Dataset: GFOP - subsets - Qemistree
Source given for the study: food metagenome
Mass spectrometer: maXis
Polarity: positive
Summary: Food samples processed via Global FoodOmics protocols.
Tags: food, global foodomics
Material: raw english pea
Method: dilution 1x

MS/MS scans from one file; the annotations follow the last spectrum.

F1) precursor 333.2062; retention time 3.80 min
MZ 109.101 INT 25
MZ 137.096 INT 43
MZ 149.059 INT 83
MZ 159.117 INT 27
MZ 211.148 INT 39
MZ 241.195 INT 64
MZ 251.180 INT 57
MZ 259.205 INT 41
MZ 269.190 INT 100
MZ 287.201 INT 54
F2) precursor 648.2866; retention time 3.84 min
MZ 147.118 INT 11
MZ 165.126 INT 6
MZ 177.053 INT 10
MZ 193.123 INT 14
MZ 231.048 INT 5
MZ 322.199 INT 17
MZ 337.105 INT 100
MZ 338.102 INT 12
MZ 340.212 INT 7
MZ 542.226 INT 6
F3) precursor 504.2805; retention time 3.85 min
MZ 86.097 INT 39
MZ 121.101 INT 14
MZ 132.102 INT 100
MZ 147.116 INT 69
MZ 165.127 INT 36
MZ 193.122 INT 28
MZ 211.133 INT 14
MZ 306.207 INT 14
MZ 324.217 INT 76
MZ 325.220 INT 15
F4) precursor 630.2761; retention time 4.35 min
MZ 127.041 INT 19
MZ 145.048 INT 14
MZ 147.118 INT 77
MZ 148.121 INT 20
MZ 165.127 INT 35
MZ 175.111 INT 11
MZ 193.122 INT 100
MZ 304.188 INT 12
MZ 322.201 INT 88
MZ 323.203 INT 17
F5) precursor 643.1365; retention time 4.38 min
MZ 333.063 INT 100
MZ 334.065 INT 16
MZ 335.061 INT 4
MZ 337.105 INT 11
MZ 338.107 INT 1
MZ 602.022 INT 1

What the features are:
F1 (333.2062): C20H29O4+; most likely C20H28O4 as [M+H]+. No structure assigned. Likely class: Prenol lipids.
Annotated peaks: 109.101: C8H13+; 137.096: C9H13O+ (loss of C11H16O3); 149.059: C9H9O2+ (loss of C11H20O2); 159.117: C12H15+ (loss of C8H14O4); 211.148: C16H19+ (loss of C4H10O4); 241.195: C18H25+ (loss of C2H4O4); 251.180: C19H23+ (loss of CH6O4); 259.205: C18H27O+ (loss of C2H2O3); 269.190: C19H25O+ (loss of CH2O2 + H2O); 287.201: C19H27O2+ (loss of CH2O2)
F2 (648.2866): Unknown.
F3 (504.2805): Ion formula C24H42NO10+; adduct and structure open.
Annotated peaks: 86.097: C5H12N+; 121.101: C9H13+; 132.102: C6H14NO2+; 147.116: C11H15+; 165.127: C11H17O+; 193.122: C12H17O2+; 211.133: C12H19O3+; 306.207: C18H28NO3+ (loss of C6H14O7); 324.217: C18H30NO4+ (loss of C6H12O6)
F4 (630.2761): Unassigned.
F5 (643.1365): Ion formula C24H28N8NaO8S2+; adduct and structure open.
